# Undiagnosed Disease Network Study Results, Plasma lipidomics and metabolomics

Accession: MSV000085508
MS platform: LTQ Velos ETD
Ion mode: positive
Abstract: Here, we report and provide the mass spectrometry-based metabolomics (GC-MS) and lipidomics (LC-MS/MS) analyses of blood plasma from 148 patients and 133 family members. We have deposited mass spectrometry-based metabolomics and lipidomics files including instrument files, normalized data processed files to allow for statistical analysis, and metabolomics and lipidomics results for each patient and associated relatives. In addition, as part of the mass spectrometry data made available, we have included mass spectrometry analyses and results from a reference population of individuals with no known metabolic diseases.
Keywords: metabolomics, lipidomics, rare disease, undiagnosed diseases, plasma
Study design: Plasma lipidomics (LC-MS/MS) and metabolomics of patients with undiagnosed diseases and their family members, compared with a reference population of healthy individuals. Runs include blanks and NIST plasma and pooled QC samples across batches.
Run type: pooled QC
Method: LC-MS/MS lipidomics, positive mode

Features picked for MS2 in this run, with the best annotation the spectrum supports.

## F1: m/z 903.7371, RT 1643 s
95.0850	1 <C7H11+>
263.2361	1 <C18H31O+>
265.2517	1 <C18H33O+>
303.2298	1
599.5025	9 <C39H67O4+>
600.5046	1
601.5172	15
602.5212	2
621.4837	13
622.4854	1
623.4996	20
624.5034	2
625.5156	1
903.7390	100 <C57H100NaO6+ (precursor)>
ID: Likely formula C57H100O6 ([M+Na]+, ion C57H100NaO6+). Likely class: Glycerolipids. Estimated probability 0.99.

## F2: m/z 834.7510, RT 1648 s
95.0850	32 <C7H11+>
97.1007	15 <C7H13+>
109.1008	23 <C8H13+>
121.1009	16 <C9H13+>
123.1165	18 <C9H15+>
135.1166	17 <C10H15+>
265.2519	15 <C18H33O+>
535.4708	100 <C34H63O4+>
537.4872	51 <C34H65O4+>
549.4866	67 <C35H65O4+>
561.4869	92 <C36H65O4+>
563.5024	90 <C36H67O4+>
575.5020	80 <C37H67O4+>
589.5181	27 <C38H69O4+>
ID: triacylglycerol; TG 49:2; C52H96O6; [M+NH4]+. Sum composition; the individual chains are not resolved.

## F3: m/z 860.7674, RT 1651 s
95.0851	26 <C7H11+>
97.1006	9 <C7H13+>
109.1008	19 <C8H13+>
121.1008	11 <C9H13+>
123.1165	11 <C9H15+>
135.1165	13 <C10H15+>
263.2364	13 <C18H31O+>
265.2520	10 <C18H33O+>
561.4868	68 <C36H65O4+>
563.5024	100 <C36H67O4+>
575.5021	44 <C37H67O4+>
587.5018	42 <C38H67O4+>
589.5165	15 <C38H69O4+>
601.5177	49 <C39H69O4+>
ID: triacylglycerol; TG 51:3; C54H98O6; [M+NH4]+.

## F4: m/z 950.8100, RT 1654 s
93.0695	33 <C7H9+>
95.0852	74 <C7H11+>
109.1009	47 <C8H13+>
119.0853	32 <C9H11+>
121.1010	48 <C9H13+>
133.1010	36 <C10H13+>
135.1167	44 <C10H15+>
315.2682	33 <C22H35O+>
601.5184	100 <C39H69O4+>
602.5220	60
651.5339	75 <C43H71O4+>
652.5373	53
653.5497	70 <C43H73O4+>
654.5535	48
ID: [M+NH4]+ of TG 58:7, C61H104O6 (rule-based lipid annotation).

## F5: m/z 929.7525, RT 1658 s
339.2886	3 <C21H39O3+>
577.5183	4 <C37H69O4+>
599.5007	4
603.5339	5 <C39H71O4+>
625.5170	13
626.5214	4
647.4998	19
648.5042	6
649.5156	2
651.5342	5 <C43H71O4+>
652.5372	2
673.5159	9 <C43H70NaO4+>
674.5200	3
929.7556	100 <C59H102NaO6+ (precursor)>
ID: Likely formula C59H102O6 ([M+Na]+, ion C59H102NaO6+). Likely class: Glycerolipids. Estimated probability 0.96.

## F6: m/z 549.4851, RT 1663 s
95.0851	66 <C7H11+>
97.1007	28 <C7H13+>
109.1009	45 <C8H13+>
111.1165	15 <C8H15+>
121.1010	32 <C9H13+>
123.1166	28 <C9H15+>
135.1166	32 <C10H15+>
137.1323	16 <C10H17+>
149.1323	14 <C11H17+>
211.2053	10 <C14H27O+>
219.2103	10 <C16H27+>
237.2210	16 <C16H29O+>
239.2366	11 <C16H31O+>
549.4868	100 <C35H65O4+ (precursor)>
ID: The ion is C35H65O4+. Likely class: Glycerolipids. Estimated probability 0.99.

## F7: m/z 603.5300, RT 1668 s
93.0695	25 <C7H9+>
95.0851	96 <C7H11+>
97.1008	39 <C7H13+>
107.0852	23 <C8H11+>
109.1009	67 <C8H13+>
111.1165	20 <C8H15+>
121.1010	58 <C9H13+>
123.1166	34 <C9H15+>
135.1167	59 <C10H15+>
137.1323	16 <C10H17+>
149.1323	32 <C11H17+>
247.2419	21 <C18H31+>
265.2524	40 <C18H33O+>
603.5308	100 <C39H71O4+ (precursor)>
ID: The ion is C39H71O4+. Likely class: Glycerolipids. Estimated probability 1.00.

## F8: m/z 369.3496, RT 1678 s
95.0851	8 <C7H11+>
109.1009	10 <C8H13+>
123.1166	6 <C9H15+>
135.1167	14 <C10H15+>
147.1167	19 <C11H15+>
149.1323	8 <C11H17+>
161.1323	19 <C12H17+>
175.1479	9 <C13H19+ (loss of C14H26)>
189.1635	6 <C14H21+ (loss of C13H24)>
215.1792	7 <C16H23+ (loss of C11H22)>
243.2102	8 <C18H27+ (loss of C9H18)>
257.2260	6 <C19H29+ (loss of C8H16)>
259.2417	8 <C19H31+ (loss of C8H14)>
369.3510	100 <C27H45+ (precursor)>
ID: The ion is C27H45+. Likely class: Steroids and steroid derivatives. Estimated probability 1.00.

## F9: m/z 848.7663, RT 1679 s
95.0851	17 <C7H11+>
97.1007	5 <C7H13+>
109.1008	13 <C8H13+>
121.1008	7 <C9H13+>
123.1166	9 <C9H15+>
135.1165	6 <C10H15+>
239.2365	12 <C16H31O+>
245.2258	5 <C18H29+>
263.2365	7 <C18H31O+>
313.2731	21 <C19H37O3+>
549.4865	27 <C35H65O4+>
551.5026	70 <C35H67O4+>
575.5019	100 <C37H67O4+>
577.5176	29 <C37H69O4+>
ID: Level 3: TG 50:2 | C53H98O6 | [M+NH4]+.

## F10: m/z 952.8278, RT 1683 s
95.0851	42 <C7H11+>
109.1009	29 <C8H13+>
121.1009	31 <C9H13+>
133.1009	18 <C10H13+>
135.1166	29 <C10H15+>
265.2520	32 <C18H33O+>
315.2676	22 <C22H35O+>
339.2888	22 <C21H39O3+>
577.5176	28 <C37H69O4+>
603.5333	85 <C39H71O4+>
604.5370	20
653.5491	100 <C43H73O4+>
654.5531	24
679.5651	25 <C45H75O4+>
ID: [M+NH4]+ of TG 58:6, C61H106O6 (rule-based lipid annotation).

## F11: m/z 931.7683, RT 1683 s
577.5180	8 <C37H69O4+>
578.5211	2
599.4999	8
600.5042	2
603.5336	3 <C39H71O4+>
625.5154	4
627.5336	7 <C41H71O4+>
649.5155	14
650.5194	4
653.5491	7 <C43H73O4+>
654.5525	2
675.5315	11 <C43H72NaO4+>
676.5353	4
931.7707	100 <C59H104NaO6+ (precursor)>
ID: Likely formula C59H104O6 ([M+Na]+, ion C59H104NaO6+). Likely class: Glycerolipids. Estimated probability 0.96.

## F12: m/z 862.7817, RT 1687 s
95.0850	26 <C7H11+>
109.1008	20 <C8H13+>
121.1009	12 <C9H13+>
123.1165	14 <C9H15+>
135.1166	13 <C10H15+>
239.2364	11 <C16H31O+>
265.2519	16 <C18H33O+>
563.5021	100 <C36H67O4+>
565.5172	60 <C36H69O4+>
575.5020	51 <C37H67O4+>
577.5173	50 <C37H69O4+>
589.5178	94 <C38H69O4+>
591.5339	11 <C38H71O4+>
603.5327	30 <C39H71O4+>
ID: [M+NH4]+ of TG 51:2, C54H100O6 (rule-based lipid annotation). Sum composition; the individual chains are not resolved.

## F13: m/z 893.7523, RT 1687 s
264.2679	4
589.5185	9 <C38H69O4+>
590.5211	2
591.5342	7 <C38H71O4+>
601.5178	7 <C39H69O4+>
611.4995	10
612.5033	3
613.5152	8
614.5191	2
623.5001	9 <C39H68NaO4+>
624.5028	2
625.5149	2
637.5162	2 <C40H70NaO4+>
893.7556	100 <C56H102NaO6+ (precursor)>
ID: Likely formula C56H102O6 ([M+Na]+, ion C56H102NaO6+). Likely class: Glycerolipids. Estimated probability 0.96.

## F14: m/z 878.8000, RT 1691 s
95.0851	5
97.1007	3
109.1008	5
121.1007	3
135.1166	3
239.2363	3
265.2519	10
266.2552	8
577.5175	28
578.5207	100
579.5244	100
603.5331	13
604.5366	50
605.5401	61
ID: Unassigned.

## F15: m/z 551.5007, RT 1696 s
95.0850	55 <C7H11+>
97.1007	17 <C7H13+>
109.1008	39 <C8H13+>
111.1164	6 <C8H15+>
123.1165	22 <C9H15+>
125.1321	3 <C9H17+>
137.1322	11 <C10H17+>
139.1476	1
151.1478	5 <C11H19+>
165.1634	3 <C12H21+>
179.1788	1
221.2258	6 <C16H29+>
239.2364	28 <C16H31O+>
551.5024	100 <C35H67O4+ (precursor)>
ID: The ion is C35H67O4+. Likely class: Glycerolipids. Estimated probability 1.00.

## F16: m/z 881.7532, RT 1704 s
265.2523	2 <C18H33O+>
575.5025	3 <C37H67O4+>
577.5186	14 <C37H69O4+>
578.5218	4
579.5338	3 <C37H71O4+>
597.4848	4 <C37H66NaO4+>
599.5004	14
600.5043	4
601.5164	3
603.5339	11 <C39H71O4+>
604.5372	4
625.5156	12 <C39H70NaO4+>
626.5202	4
881.7556	100 <C55H102NaO6+ (precursor)>
ID: Likely formula C55H102O6 ([M+Na]+, ion C55H102NaO6+). Likely class: Glycerolipids. Estimated probability 0.96.

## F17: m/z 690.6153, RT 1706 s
269.2597	2
369.3502	100 <C27H45+>
396.4748	2
521.5255	2
543.4268	3
559.4038	3
573.3886	2
630.2618	3
631.2180	3
632.5575	3
672.6808	13
673.6479	28
681.6841	2
ID: CE 20:4, C47H76O2, [M+NH4]+; cholesteryl ester by its class-specific fragments. The chain is known only by its carbons and double bonds.

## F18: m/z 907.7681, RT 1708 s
265.2517	2 <C18H33O+>
601.5177	7 <C39H69O4+>
602.5204	2
603.5330	12 <C39H71O4+>
604.5368	3
605.5489	6 <C39H73O4+>
623.4998	9 <C39H68NaO4+>
624.5032	2
625.5148	16 <C39H70NaO4+>
626.5192	4
627.5304	6 <C39H72NaO4+>
628.5349	2
651.5312	2 <C41H72NaO4+>
907.7706	100 <C57H104NaO6+ (precursor)>
ID: Likely formula C57H104O6 ([M+Na]+, ion C57H104NaO6+). Likely class: Glycerolipids. Estimated probability 0.98.

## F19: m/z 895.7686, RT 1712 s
264.2681	3
265.2523	2 <C18H33O+>
591.5343	16 <C38H71O4+>
592.5377	5
599.4996	2
603.5337	8 <C39H71O4+>
604.5373	3
613.5153	18
614.5196	6
617.5489	3 <C40H73O4+>
625.5154	9 <C39H70NaO4+>
626.5192	3
639.5309	3 <C40H72NaO4+>
895.7704	100 <C56H104NaO6+ (precursor)>
ID: Likely formula C56H104O6 ([M+Na]+, ion C56H104NaO6+). Likely class: Glycerolipids. Estimated probability 0.99.

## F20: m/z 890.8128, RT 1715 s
95.0850	14 <C7H11+>
97.1007	8 <C7H13+>
109.1008	10 <C8H13+>
121.1009	7 <C9H13+>
123.1165	6 <C9H15+>
135.1164	8 <C10H15+>
247.2413	6 <C18H31+>
265.2517	17 <C18H33O+>
577.5175	13 <C37H69O4+>
589.5183	9 <C38H69O4+>
591.5335	100 <C38H71O4+>
603.5328	48 <C39H71O4+>
605.5486	6 <C39H73O4+>
617.5486	13 <C40H73O4+>
ID: Lipid: TG 53:2 (C56H104O6, [M+NH4]+). Only the total of carbons and double bonds is known.

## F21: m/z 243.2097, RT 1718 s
95.0850	4 <C7H11+ (loss of C11H16)>
107.0851	3 <C8H11+ (loss of C10H16)>
109.1008	4 <C8H13+ (loss of C10H14)>
121.1009	4 <C9H13+ (loss of C9H14)>
133.1009	6 <C10H13+ (loss of C8H14)>
135.1166	10 <C10H15+ (loss of C8H12)>
147.1166	13 <C11H15+ (loss of C7H12)>
149.1322	5 <C11H17+ (loss of C7H10)>
159.1164	2 <C12H15+ (loss of C6H12)>
161.1322	11 <C12H17+ (loss of C6H10)>
173.1320	3 <C13H17+ (loss of C5H10)>
187.1477	6 <C14H19+ (loss of C4H8)>
201.1635	2 <C15H21+ (loss of C3H6)>
243.2101	100 <C18H27+ (precursor)>
ID: The ion is C18H27+. Estimated probability 1.00.

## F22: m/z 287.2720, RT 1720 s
95.0851	9 <C7H11+ (loss of C14H24)>
109.1009	8 <C8H13+ (loss of C13H22)>
121.1010	6 <C9H13+ (loss of C12H22)>
133.1010	7 <C10H13+ (loss of C11H22)>
135.1166	16 <C10H15+ (loss of C11H20)>
147.1167	12 <C11H15+ (loss of C10H20)>
149.1323	5 <C11H17+ (loss of C10H18)>
161.1323	13 <C12H17+ (loss of C9H18)>
175.1479	23 <C13H19+ (loss of C8H16)>
189.1635	8 <C14H21+ (loss of C7H14)>
191.1792	5 <C14H23+ (loss of C7H12)>
203.1791	6 <C15H23+ (loss of C6H12)>
231.2103	5 <C17H27+ (loss of C4H8)>
287.2729	100 <C21H35+ (precursor)>
ID: The ion is C21H35+. Estimated probability 0.99.

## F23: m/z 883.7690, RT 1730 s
95.0851	1 <C7H11+>
577.5183	11 <C37H69O4+>
578.5218	4
579.5333	10 <C37H71O4+>
580.5379	3
599.5001	12 <C37H68NaO4+>
600.5040	4
601.5155	9
602.5189	3
605.5493	12 <C39H73O4+>
606.5533	4
627.5308	13 <C39H72NaO4+>
628.5351	4
883.7703	100 <C55H104NaO6+ (precursor)>
ID: Likely formula C55H104O6 ([M+Na]+, ion C55H104NaO6+). Likely class: Glycerolipids. Estimated probability 0.99.

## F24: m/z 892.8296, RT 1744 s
95.0852	24 <C7H11+>
97.1008	14 <C7H13+>
109.1009	20 <C8H13+>
123.1166	12 <C9H15+>
265.2522	17 <C18H33O+>
267.2680	6 <C18H35O+>
577.5182	14 <C37H69O4+>
591.5343	91 <C38H71O4+>
592.5377	22
593.5491	100 <C38H73O4+>
594.5524	25
605.5494	84 <C39H73O4+>
606.5533	21
619.5651	19 <C40H75O4+>
ID: [M+NH4]+ of TG 53:1, C56H106O6 (rule-based lipid annotation). Only the total of carbons and double bonds is known.

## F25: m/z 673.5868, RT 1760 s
95.0850	4
109.1008	4 <C8H13+>
121.1008	3
135.1165	6 <C10H15+>
147.1165	9 <C11H15+>
149.1321	5 <C11H17+>
161.1321	9 <C12H17+>
175.1477	5 <C13H19+>
243.2098	3
305.2444	100 <C18H34NaO2+>
306.2476	13
369.3506	27 <C27H45+>
370.3534	5
673.5872	64 <C45H78NaO2+ (precursor)>
ID: Likely formula C45H78O2 ([M+Na]+, ion C45H78NaO2+). Likely class: Steroids and steroid derivatives. Estimated probability 0.97.

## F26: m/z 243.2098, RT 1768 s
95.0851	4 <C7H11+ (loss of C11H16)>
107.0852	2 <C8H11+ (loss of C10H16)>
109.1009	4 <C8H13+ (loss of C10H14)>
121.1010	4 <C9H13+ (loss of C9H14)>
133.1009	6 <C10H13+ (loss of C8H14)>
135.1166	10 <C10H15+ (loss of C8H12)>
147.1167	13 <C11H15+ (loss of C7H12)>
149.1323	5 <C11H17+ (loss of C7H10)>
159.1165	2 <C12H15+ (loss of C6H12)>
161.1323	11 <C12H17+ (loss of C6H10)>
173.1321	3 <C13H17+ (loss of C5H10)>
187.1478	6 <C14H19+ (loss of C4H8)>
201.1635	2 <C15H21+ (loss of C3H6)>
243.2102	100 <C18H27+ (precursor)>
ID: The ion is C18H27+. Estimated probability 1.00.

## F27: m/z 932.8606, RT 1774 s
95.0851	26 <C7H11+>
109.1008	20 <C8H13+>
265.2520	24 <C18H33O+>
577.5182	20 <C37H69O4+>
603.5331	32 <C39H71O4+>
604.5369	29
605.5494	32 <C39H73O4+>
606.5527	33
631.5641	31 <C41H75O4+>
632.5676	31
633.5801	97 <C41H77O4+>
634.5841	100
659.5959	18 <C43H79O4+>
660.5989	21
ID: Lipid: TG 56:2 (C59H110O6, [M+NH4]+).

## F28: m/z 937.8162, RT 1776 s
577.5178	2 <C37H69O4+>
599.4998	2
603.5339	5 <C39H71O4+>
605.5494	3 <C39H73O4+>
625.5158	6 <C39H70NaO4+>
627.5311	4
631.5648	3 <C41H75O4+>
633.5806	13 <C41H77O4+>
634.5853	4
653.5466	4 <C41H74NaO4+>
655.5628	13
656.5668	4
681.5782	2 <C43H78NaO4+>
937.8180	100 <C59H110NaO6+ (precursor)>
ID: Likely formula C59H110O6 ([M+Na]+, ion C59H110NaO6+). Likely class: Glycerolipids. Estimated probability 0.93.

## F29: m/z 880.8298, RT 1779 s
95.0850	10 <C7H11+>
97.1007	5 <C7H13+>
109.1007	8 <C8H13+>
111.1163	3
123.1163	6 <C9H15+>
137.1318	3
239.2359	7 <C16H31O+>
267.2674	8 <C18H35O+>
283.2619	3
284.2668	3
551.5015	6 <C35H67O4+>
579.5328	100 <C37H71O4+>
603.5364	2
607.5645	63 <C39H75O4+>
ID: Level 3: TG 52:0 | C55H106O6 | [M+NH4]+. Only the total of carbons and double bonds is known.
